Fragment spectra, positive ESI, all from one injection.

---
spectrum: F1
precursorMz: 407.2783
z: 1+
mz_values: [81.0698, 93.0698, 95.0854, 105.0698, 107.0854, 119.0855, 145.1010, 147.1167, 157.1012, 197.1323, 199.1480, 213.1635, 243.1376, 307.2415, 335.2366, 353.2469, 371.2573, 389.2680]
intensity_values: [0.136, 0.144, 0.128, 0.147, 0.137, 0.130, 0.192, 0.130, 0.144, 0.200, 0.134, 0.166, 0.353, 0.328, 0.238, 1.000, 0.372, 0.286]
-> Neutral formula C24H38O5 ([M+H]+); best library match 3-alpha-7-beta-12-keto, SMILES C12(C)CCC(O)CC1CC(O)C1C2CC(=O)C2(C)C(C(C)CCC(=O)O)CCC12. Elutes at 5.9 min.
Fragment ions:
- 81.0698 C6H9+
- 93.0698 C7H9+
- 95.0854 C7H11+
- 105.0698 C8H9+
- 107.0854 C8H11+
- 119.0855 C9H11+
- 145.1010 C11H13+
- 147.1167 C11H15+
- 157.1012 C12H13+
- 197.1323 C15H17+
- 199.1480 C15H19+
- 213.1635 C16H21+
- 307.2415 C23H31+
- 335.2366 C24H31O+ loss of H8O4
- 353.2469 C24H33O2+ loss of 3 H2O
- 371.2573 C24H35O3+ loss of 2 H2O
- 389.2680 C24H37O4+ loss of H2O

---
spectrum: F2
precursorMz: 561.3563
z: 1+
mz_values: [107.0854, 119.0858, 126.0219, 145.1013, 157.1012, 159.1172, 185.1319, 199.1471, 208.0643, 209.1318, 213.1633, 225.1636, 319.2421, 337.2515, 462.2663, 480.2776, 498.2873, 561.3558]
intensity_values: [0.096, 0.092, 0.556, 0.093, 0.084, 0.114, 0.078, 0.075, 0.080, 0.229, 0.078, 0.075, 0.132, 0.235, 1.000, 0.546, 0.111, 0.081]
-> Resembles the [M+NH4]+ spectrum of Taurocholic acid (CC(CCC(=O)NCCS(=O)(=O)O)C1CCC2C3C(O)CC4CC(O)CCC4(C)C3CC(O)C12C, m/z 533.3255); the precursor differs by +C2H4. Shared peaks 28, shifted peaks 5. That gives C28H49NO7S ([M+NH4]+). Treat the relationship as a lead only. Elutes at 5.7 min.
Fragment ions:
- 107.0854 C8H11+
- 119.0858 C9H11+
- 126.0219 C2H8NO3S+
- 145.1013 C11H13+
- 157.1012 C12H13+
- 159.1172 C12H15+
- 185.1319 C14H17+
- 199.1471 C15H19+
- 208.0643 C7H14NO4S+
- 213.1633 C16H21+
- 225.1636 C17H21+
- 319.2421 C16H35N2O2S+
- 337.2515 C16H37N2O3S+
- 462.2663 C26H40NO4S+ loss of C2H13NO3
- 480.2776 C26H42NO5S+ loss of C2H11NO2
- 498.2873 C26H44NO6S+ loss of C2H9NO
- 561.3558 C28H53N2O7S+ (precursor)

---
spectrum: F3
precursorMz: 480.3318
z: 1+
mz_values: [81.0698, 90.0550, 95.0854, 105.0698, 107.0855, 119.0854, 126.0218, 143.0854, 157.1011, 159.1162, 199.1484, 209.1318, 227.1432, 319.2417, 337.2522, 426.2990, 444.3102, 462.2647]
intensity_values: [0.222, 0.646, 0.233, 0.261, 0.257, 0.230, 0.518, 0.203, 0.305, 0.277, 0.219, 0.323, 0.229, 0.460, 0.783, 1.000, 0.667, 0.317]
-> Ion formula C27H46NO6+; adduct and structure open. Elutes at 5.9 min.
Fragment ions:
- 81.0698 C6H9+
- 90.0550 C3H8NO2+
- 95.0854 C7H11+
- 105.0698 C8H9+
- 107.0855 C8H11+
- 119.0854 C9H11+
- 143.0854 C11H11+
- 157.1011 C12H13+
- 159.1162 C12H15+
- 199.1484 C15H19+
- 209.1318 C16H17+
- 227.1432 C16H19O+
- 319.2417 C24H31+
- 337.2522 C24H33O+
- 426.2990 C27H40NO3+ loss of 3 H2O
- 444.3102 C27H42NO4+ loss of 2 H2O

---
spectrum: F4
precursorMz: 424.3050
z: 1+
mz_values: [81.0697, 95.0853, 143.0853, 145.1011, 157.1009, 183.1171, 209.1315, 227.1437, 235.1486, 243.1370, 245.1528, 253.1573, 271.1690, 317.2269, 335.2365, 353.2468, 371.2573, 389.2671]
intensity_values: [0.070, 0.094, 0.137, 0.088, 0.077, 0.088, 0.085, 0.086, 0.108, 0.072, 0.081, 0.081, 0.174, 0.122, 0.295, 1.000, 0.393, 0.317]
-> Ion formula C24H42NO5+; adduct and structure open. Elutes at 5.9 min.
Fragment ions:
- 81.0697 C6H9+
- 95.0853 C7H11+
- 143.0853 C11H11+
- 145.1011 C11H13+
- 157.1009 C12H13+
- 183.1171 C14H15+
- 209.1315 C16H17+
- 227.1437 C16H19O+
- 335.2365 C24H31O+ loss of H11NO4
- 353.2468 C24H33O2+ loss of H9NO3
- 371.2573 C24H35O3+ loss of 2 H2O + NH3
- 389.2671 C24H37O4+ loss of H2O + NH3

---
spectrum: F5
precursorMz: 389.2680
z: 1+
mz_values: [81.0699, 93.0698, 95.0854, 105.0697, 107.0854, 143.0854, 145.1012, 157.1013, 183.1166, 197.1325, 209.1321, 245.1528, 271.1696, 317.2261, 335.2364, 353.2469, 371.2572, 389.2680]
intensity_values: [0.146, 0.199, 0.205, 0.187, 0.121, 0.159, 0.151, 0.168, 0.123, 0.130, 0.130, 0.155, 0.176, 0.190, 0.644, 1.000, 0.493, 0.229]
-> Ion formula C24H37O4+; adduct and structure open. Possibly formed in the source. Elutes at 5.8 min.
Fragment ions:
- 81.0699 C6H9+
- 93.0698 C7H9+
- 95.0854 C7H11+
- 105.0697 C8H9+
- 107.0854 C8H11+
- 143.0854 C11H11+
- 145.1012 C11H13+
- 157.1013 C12H13+
- 183.1166 C14H15+
- 197.1325 C15H17+
- 209.1321 C16H17+
- 245.1528 C16H21O2+
- 271.1696 C18H23O2+
- 317.2261 C24H29+ loss of H8O4
- 335.2364 C24H31O+ loss of 3 H2O
- 353.2469 C24H33O2+ loss of 2 H2O
- 371.2572 C24H35O3+ loss of H2O
- 389.2680 C24H37O4+ (precursor)

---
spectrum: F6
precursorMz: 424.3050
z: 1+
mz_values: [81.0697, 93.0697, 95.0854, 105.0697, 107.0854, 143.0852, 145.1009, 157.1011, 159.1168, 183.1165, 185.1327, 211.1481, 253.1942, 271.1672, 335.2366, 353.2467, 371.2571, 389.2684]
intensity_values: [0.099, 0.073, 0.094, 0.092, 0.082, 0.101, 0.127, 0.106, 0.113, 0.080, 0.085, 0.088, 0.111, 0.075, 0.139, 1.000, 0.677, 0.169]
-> Neutral formula C24H38O5 ([M+NH4]+); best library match 3-Dehydrocholic acid, SMILES CC(CCC(=O)O)C1CCC2C3C(O)CC4CC(=O)CCC4(C)C3CC(O)C12C. Elutes at 5.7 min.
Fragment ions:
- 81.0697 C6H9+
- 93.0697 C7H9+
- 95.0854 C7H11+
- 105.0697 C8H9+
- 107.0854 C8H11+
- 143.0852 C11H11+
- 145.1009 C11H13+
- 157.1011 C12H13+
- 159.1168 C12H15+
- 183.1165 C14H15+
- 185.1327 C14H17+
- 211.1481 C16H19+
- 335.2366 C24H31O+ loss of H11NO4
- 353.2467 C24H33O2+ loss of H9NO3
- 371.2571 C24H35O3+ loss of 2 H2O + NH3

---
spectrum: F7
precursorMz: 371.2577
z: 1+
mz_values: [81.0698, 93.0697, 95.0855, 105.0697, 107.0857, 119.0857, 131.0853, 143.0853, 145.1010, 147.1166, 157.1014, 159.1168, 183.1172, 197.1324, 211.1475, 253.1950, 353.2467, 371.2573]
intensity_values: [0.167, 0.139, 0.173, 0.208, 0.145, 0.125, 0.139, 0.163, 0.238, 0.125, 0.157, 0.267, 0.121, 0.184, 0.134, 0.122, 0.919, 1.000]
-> Ion formula C24H35O3+; adduct and structure open. Class: Steroids and steroid derivatives. Possibly formed in the source. Elutes at 5.8 min.
Fragment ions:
- 81.0698 C6H9+
- 93.0697 C7H9+
- 95.0855 C7H11+
- 105.0697 C8H9+
- 107.0857 C8H11+
- 119.0857 C9H11+
- 131.0853 C10H11+
- 143.0853 C11H11+
- 145.1010 C11H13+
- 147.1166 C11H15+
- 157.1014 C12H13+
- 159.1168 C12H15+
- 183.1172 C14H15+
- 197.1324 C15H17+
- 211.1475 C16H19+
- 253.1950 C19H25+
- 353.2467 C24H33O2+ loss of H2O
- 371.2573 C24H35O3+ (precursor)

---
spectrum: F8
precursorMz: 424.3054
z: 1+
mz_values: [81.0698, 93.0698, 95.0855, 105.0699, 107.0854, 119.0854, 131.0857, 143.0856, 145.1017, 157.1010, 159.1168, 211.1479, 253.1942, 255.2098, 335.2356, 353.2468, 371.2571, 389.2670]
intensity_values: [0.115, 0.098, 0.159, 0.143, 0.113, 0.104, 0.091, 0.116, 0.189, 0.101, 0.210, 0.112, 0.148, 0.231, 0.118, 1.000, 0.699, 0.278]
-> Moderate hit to 3-Dehydrocholic acid, CC(CCC(=O)O)C1CCC2C3C(O)CC4CC(=O)CCC4(C)C3CC(O)C12C; C24H38O5 as [M+NH4]+. The formula is firmer than the structure. Elutes at 5.7 min.
Fragment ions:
- 81.0698 C6H9+
- 93.0698 C7H9+
- 95.0855 C7H11+
- 105.0699 C8H9+
- 107.0854 C8H11+
- 119.0854 C9H11+
- 131.0857 C10H11+
- 143.0856 C11H11+
- 145.1017 C11H13+
- 157.1010 C12H13+
- 159.1168 C12H15+
- 211.1479 C16H19+
- 335.2356 C24H31O+ loss of H11NO4
- 353.2468 C24H33O2+ loss of H9NO3
- 371.2571 C24H35O3+ loss of 2 H2O + NH3

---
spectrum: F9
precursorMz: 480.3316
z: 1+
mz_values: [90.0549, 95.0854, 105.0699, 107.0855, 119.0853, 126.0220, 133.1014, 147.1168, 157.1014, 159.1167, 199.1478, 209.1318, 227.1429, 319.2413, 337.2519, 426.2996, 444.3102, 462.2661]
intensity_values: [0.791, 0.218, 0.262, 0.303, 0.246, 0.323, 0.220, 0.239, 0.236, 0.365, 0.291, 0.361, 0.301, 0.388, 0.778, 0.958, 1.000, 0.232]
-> Ion formula C27H46NO6+; adduct and structure open. Elutes at 5.8 min.
Fragment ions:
- 90.0549 C3H8NO2+
- 95.0854 C7H11+
- 105.0699 C8H9+
- 107.0855 C8H11+
- 119.0853 C9H11+
- 133.1014 C10H13+
- 147.1168 C11H15+
- 157.1014 C12H13+
- 159.1167 C12H15+
- 199.1478 C15H19+
- 209.1318 C16H17+
- 227.1429 C16H19O+
- 319.2413 C24H31+
- 337.2519 C24H33O+
- 426.2996 C27H40NO3+ loss of 3 H2O
- 444.3102 C27H42NO4+ loss of 2 H2O

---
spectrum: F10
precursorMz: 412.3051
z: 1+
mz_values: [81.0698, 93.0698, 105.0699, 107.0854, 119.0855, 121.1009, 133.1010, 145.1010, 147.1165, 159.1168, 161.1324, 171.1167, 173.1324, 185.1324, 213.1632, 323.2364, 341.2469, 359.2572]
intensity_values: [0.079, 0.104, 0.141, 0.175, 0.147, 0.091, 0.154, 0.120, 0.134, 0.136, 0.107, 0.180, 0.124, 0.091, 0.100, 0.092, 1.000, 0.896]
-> Ion formula C23H42NO5+; adduct and structure open. Elutes at 5.8 min.
Fragment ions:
- 81.0698 C6H9+
- 93.0698 C7H9+
- 105.0699 C8H9+
- 107.0854 C8H11+
- 119.0855 C9H11+
- 121.1009 C9H13+
- 133.1010 C10H13+
- 145.1010 C11H13+
- 147.1165 C11H15+
- 159.1168 C12H15+
- 161.1324 C12H17+
- 171.1167 C13H15+
- 173.1324 C13H17+
- 185.1324 C14H17+
- 213.1632 C16H21+
- 323.2364 C23H31O+ loss of H11NO4
- 341.2469 C23H33O2+ loss of H9NO3
- 359.2572 C23H35O3+ loss of 2 H2O + NH3

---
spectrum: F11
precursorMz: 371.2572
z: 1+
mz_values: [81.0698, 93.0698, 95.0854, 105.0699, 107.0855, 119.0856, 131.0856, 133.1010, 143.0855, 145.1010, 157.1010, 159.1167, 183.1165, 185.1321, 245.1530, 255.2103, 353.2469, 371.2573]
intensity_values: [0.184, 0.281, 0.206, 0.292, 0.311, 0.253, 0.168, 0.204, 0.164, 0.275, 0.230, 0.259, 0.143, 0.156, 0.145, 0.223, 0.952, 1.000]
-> Ion formula C24H35O3+; adduct and structure open. Possibly formed in the source. Elutes at 5.6 min.
Fragment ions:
- 81.0698 C6H9+
- 93.0698 C7H9+
- 95.0854 C7H11+
- 105.0699 C8H9+
- 107.0855 C8H11+
- 119.0856 C9H11+
- 131.0856 C10H11+
- 133.1010 C10H13+
- 143.0855 C11H11+
- 145.1010 C11H13+
- 157.1010 C12H13+
- 159.1167 C12H15+
- 183.1165 C14H15+
- 185.1321 C14H17+
- 245.1530 C16H21O2+
- 255.2103 C19H27+
- 353.2469 C24H33O2+ loss of H2O
- 371.2573 C24H35O3+ (precursor)

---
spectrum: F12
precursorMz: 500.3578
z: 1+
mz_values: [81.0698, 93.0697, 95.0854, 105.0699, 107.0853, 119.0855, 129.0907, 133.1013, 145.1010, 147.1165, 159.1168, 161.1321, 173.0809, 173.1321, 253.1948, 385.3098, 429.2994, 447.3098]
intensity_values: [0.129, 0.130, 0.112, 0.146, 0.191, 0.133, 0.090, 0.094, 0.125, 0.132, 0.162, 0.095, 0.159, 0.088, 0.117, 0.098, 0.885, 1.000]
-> Level 3: related to the [M+NH4]+ ion of trihydroxycholestanoic acid, CC(CCCC(C)C1CCC2C3C(O)CC4CC(O)CCC4(C)C3CC(O)C12C)C(=O)O, with +O2 (+31.9898 Da). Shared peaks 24, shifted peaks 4. That gives C27H46O7 ([M+NH4]+). Suggests two more oxygens. The link is tentative. Elutes at 5.9 min.
Fragment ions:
- 81.0698 C6H9+
- 93.0697 C7H9+
- 95.0854 C7H11+
- 105.0699 C8H9+
- 107.0853 C8H11+
- 119.0855 C9H11+
- 129.0907 C7H13O2+
- 133.1013 C10H13+
- 145.1010 C11H13+
- 147.1165 C11H15+
- 159.1168 C12H15+
- 161.1321 C12H17+
- 173.1321 C13H17+
- 253.1948 C19H25+
- 429.2994 C27H41O4+ loss of H9NO3
- 447.3098 C27H43O5+ loss of 2 H2O + NH3

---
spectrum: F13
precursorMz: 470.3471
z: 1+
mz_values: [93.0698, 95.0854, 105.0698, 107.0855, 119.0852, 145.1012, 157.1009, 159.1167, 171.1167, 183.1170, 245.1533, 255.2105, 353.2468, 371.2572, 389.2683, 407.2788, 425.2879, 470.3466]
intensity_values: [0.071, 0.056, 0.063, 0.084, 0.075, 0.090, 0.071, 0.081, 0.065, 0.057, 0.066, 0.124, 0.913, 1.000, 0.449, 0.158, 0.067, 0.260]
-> Best ion formula, uncertain: C26H48NO6+. Elutes at 5.6 min.
Fragment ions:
- 93.0698 C7H9+
- 95.0854 C7H11+
- 105.0698 C8H9+
- 107.0855 C8H11+
- 119.0852 C9H11+
- 145.1012 C11H13+
- 157.1009 C12H13+
- 159.1167 C12H15+
- 171.1167 C13H15+
- 183.1170 C14H15+
- 245.1533 C16H21O2+
- 255.2105 C19H27+
- 353.2468 C24H33O2+
- 371.2572 C24H35O3+ loss of C2H13NO3
- 389.2683 C24H37O4+ loss of C2H11NO2
- 407.2788 C24H39O5+ loss of C2H9NO
- 425.2879 C24H41O6+ loss of C2H7N
- 470.3466 C26H48NO6+ (precursor)

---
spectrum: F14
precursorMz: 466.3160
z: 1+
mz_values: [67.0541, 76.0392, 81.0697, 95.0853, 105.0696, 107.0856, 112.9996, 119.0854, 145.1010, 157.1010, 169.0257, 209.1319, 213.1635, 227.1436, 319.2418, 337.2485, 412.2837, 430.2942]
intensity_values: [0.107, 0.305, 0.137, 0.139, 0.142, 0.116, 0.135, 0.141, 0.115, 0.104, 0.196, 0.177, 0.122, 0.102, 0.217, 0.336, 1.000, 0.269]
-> [M+H]+ of glycocholic acid (C26H43NO6); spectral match. CC(CCC(=O)NCC(=O)O)C1CCC2C3C(O)CC4CC(O)CCC4(C)C3CC(O)C12C. Elutes at 5.8 min.
Fragment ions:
- 67.0541 C5H7+
- 76.0392 C2H6NO2+
- 81.0697 C6H9+
- 95.0853 C7H11+
- 105.0696 C8H9+
- 107.0856 C8H11+
- 119.0854 C9H11+
- 145.1010 C11H13+
- 157.1010 C12H13+
- 209.1319 C16H17+
- 213.1635 C16H21+
- 227.1436 C16H19O+
- 319.2418 C24H31+
- 412.2837 C26H38NO3+ loss of 3 H2O
- 430.2942 C26H40NO4+ loss of 2 H2O

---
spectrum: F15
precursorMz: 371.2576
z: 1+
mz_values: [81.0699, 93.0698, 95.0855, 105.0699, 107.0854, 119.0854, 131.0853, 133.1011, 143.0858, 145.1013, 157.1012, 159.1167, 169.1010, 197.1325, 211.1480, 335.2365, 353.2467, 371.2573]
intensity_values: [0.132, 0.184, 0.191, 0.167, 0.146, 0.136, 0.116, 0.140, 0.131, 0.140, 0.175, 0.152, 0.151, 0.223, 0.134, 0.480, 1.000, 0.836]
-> Ion formula C24H35O3+; adduct and structure open. Possibly formed in the source. Elutes at 5.9 min.
Fragment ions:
- 81.0699 C6H9+
- 93.0698 C7H9+
- 95.0855 C7H11+
- 105.0699 C8H9+
- 107.0854 C8H11+
- 119.0854 C9H11+
- 131.0853 C10H11+
- 133.1011 C10H13+
- 143.0858 C11H11+
- 145.1013 C11H13+
- 157.1012 C12H13+
- 159.1167 C12H15+
- 169.1010 C13H13+
- 197.1325 C15H17+
- 211.1480 C16H19+
- 335.2365 C24H31O+ loss of 2 H2O
- 353.2467 C24H33O2+ loss of H2O
- 371.2573 C24H35O3+ (precursor)

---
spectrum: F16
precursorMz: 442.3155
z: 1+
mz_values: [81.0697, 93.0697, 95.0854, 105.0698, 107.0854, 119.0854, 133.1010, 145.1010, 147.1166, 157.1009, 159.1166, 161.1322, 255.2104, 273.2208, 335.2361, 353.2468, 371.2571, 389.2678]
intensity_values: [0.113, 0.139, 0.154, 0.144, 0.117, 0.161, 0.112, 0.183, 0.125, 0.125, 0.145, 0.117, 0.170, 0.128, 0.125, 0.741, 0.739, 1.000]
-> Likely formula C24H40O6 ([M+NH4]+, ion C24H44NO6+). Class: Steroids and steroid derivatives. Elutes at 5.6 min.
Chance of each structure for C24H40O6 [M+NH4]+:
- 1b,3a,7b-Trihydroxy-5b-cholanoic acid, CC12CCC3C(C(O)CC4CC(O)CC(O)C43C)C1CCC2C(O)CCCC(=O)O: 5%
- CC(CC(O)C(=O)O)C1CC(O)C2C3C(O)CC4CC(O)CCC4(C)C3CCC12C: 4%
- CC(C(O)CC(=O)O)C1CCC2C3C(O)CC4CC(O)CCC4(C)C3CC(O)C12C: 3%
- not listed: 88%
Fragment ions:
- 81.0697 C6H9+
- 93.0697 C7H9+
- 95.0854 C7H11+
- 105.0698 C8H9+
- 107.0854 C8H11+
- 119.0854 C9H11+
- 133.1010 C10H13+
- 145.1010 C11H13+
- 147.1166 C11H15+
- 157.1009 C12H13+
- 159.1166 C12H15+
- 161.1322 C12H17+
- 353.2468 C24H33O2+ loss of H11NO4
- 371.2571 C24H35O3+ loss of H9NO3
- 389.2678 C24H37O4+ loss of 2 H2O + NH3

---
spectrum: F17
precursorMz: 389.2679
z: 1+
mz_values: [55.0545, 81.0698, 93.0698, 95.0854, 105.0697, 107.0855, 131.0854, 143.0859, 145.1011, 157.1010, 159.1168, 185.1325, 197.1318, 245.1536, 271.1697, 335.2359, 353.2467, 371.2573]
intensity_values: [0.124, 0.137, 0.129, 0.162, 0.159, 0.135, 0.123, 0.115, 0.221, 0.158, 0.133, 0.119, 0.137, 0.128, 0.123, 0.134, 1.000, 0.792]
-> Ion formula C24H37O4+; adduct and structure open. Possibly formed in the source. Elutes at 5.8 min.
Fragment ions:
- 55.0545 C4H7+
- 81.0698 C6H9+
- 93.0698 C7H9+
- 95.0854 C7H11+
- 105.0697 C8H9+
- 107.0855 C8H11+
- 131.0854 C10H11+
- 143.0859 C11H11+
- 145.1011 C11H13+
- 157.1010 C12H13+
- 159.1168 C12H15+
- 185.1325 C14H17+
- 197.1318 C15H17+
- 245.1536 C16H21O2+
- 271.1697 C18H23O2+
- 335.2359 C24H31O+ loss of 3 H2O
- 353.2467 C24H33O2+ loss of 2 H2O
- 371.2573 C24H35O3+ loss of H2O

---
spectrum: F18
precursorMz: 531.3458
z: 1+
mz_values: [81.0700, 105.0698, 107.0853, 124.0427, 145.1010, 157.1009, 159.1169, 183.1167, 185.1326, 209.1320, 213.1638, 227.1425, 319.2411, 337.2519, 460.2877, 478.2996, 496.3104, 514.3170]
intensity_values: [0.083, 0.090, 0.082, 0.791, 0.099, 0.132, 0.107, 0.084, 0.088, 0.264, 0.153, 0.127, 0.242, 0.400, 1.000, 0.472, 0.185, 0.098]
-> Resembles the [M+NH4]+ spectrum of Met-CA (CSCCC(NC(=O)CCC(C)C1CCC2C3C(O)CC4CC(O)CCC4(C)C3CC(O)C12C)C(=O)O, m/z 557.3619); the precursor differs by -C2H2. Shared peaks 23, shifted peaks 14. Formula C27H47NO6S, [M+NH4]+. Probably C2H2 fewer; the site is not known. The scaffold is a hypothesis. Elutes at 5.9 min.
Fragment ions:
- 81.0700 C6H9+
- 105.0698 C8H9+
- 107.0853 C8H11+
- 124.0427 C3H10NO2S+
- 145.1010 C11H13+
- 157.1009 C12H13+
- 159.1169 C12H15+
- 183.1167 C14H15+
- 185.1326 C14H17+
- 213.1638 C16H21+
- 227.1425 C16H19O+
- 460.2877 C27H42NO3S+ loss of H9NO3
- 478.2996 C27H44NO4S+ loss of 2 H2O + NH3
- 496.3104 C27H46NO5S+ loss of H2O + NH3

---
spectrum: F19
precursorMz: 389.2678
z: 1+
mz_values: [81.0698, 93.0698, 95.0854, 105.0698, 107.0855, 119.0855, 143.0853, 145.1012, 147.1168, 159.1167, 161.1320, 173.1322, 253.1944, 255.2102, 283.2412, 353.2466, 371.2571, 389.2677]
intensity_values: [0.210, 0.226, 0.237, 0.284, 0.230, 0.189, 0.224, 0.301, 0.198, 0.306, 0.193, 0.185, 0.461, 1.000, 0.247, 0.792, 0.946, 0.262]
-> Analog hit: 9-acetyl-17-hydroxy-10,14-dimethyl-20-oxahexacyclo[11.9.0.0<2,10>.0<4,9>.0<14, 19>.0<19,21>]docosane | CC(=O)C12CCCCC1CC1C3CC4OC45CC(O)CCC5(C)C3CCC12C | [M+H]+ | delta +1.9793 | +O -CH2. (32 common, 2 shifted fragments) Ion C24H37O4+, neutral C24H36O4. The scaffold is a hypothesis. May be an in-source fragment of F13. Elutes at 5.7 min.
Fragment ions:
- 81.0698 C6H9+
- 93.0698 C7H9+
- 95.0854 C7H11+
- 105.0698 C8H9+
- 107.0855 C8H11+
- 119.0855 C9H11+
- 143.0853 C11H11+
- 145.1012 C11H13+
- 147.1168 C11H15+
- 159.1167 C12H15+
- 161.1320 C12H17+
- 173.1322 C13H17+
- 353.2466 C24H33O2+ loss of 2 H2O
- 371.2571 C24H35O3+ loss of H2O
- 389.2677 C24H37O4+ (precursor)

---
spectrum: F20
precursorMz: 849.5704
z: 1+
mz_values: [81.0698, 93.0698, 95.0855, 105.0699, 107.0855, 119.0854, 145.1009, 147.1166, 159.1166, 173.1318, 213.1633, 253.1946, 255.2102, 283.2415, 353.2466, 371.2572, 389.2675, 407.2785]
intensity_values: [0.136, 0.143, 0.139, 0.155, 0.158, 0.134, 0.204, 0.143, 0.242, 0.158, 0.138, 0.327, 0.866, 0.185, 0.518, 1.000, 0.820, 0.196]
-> Ion formula C48H81O12+; adduct and structure open. Elutes at 5.7 min.
Fragment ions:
- 81.0698 C6H9+
- 93.0698 C7H9+
- 95.0855 C7H11+
- 105.0699 C8H9+
- 107.0855 C8H11+
- 119.0854 C9H11+
- 145.1009 C11H13+
- 147.1166 C11H15+
- 159.1166 C12H15+
- 173.1318 C13H17+
- 213.1633 C16H21+
- 253.1946 C19H25+
- 255.2102 C19H27+
- 283.2415 C21H31+
- 353.2466 C24H33O2+
- 371.2572 C24H35O3+
- 389.2675 C24H37O4+
- 407.2785 C24H39O5+

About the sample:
Species: Mus musculus
Mass spectrometer: Q Exactive
Extract: 70% methanol
Material: gallbladder
Genotype: Baat knockout
Project: BAAT knockout mouse metabolome
Tags: Mouse, bile acid, BAAT
MassIVE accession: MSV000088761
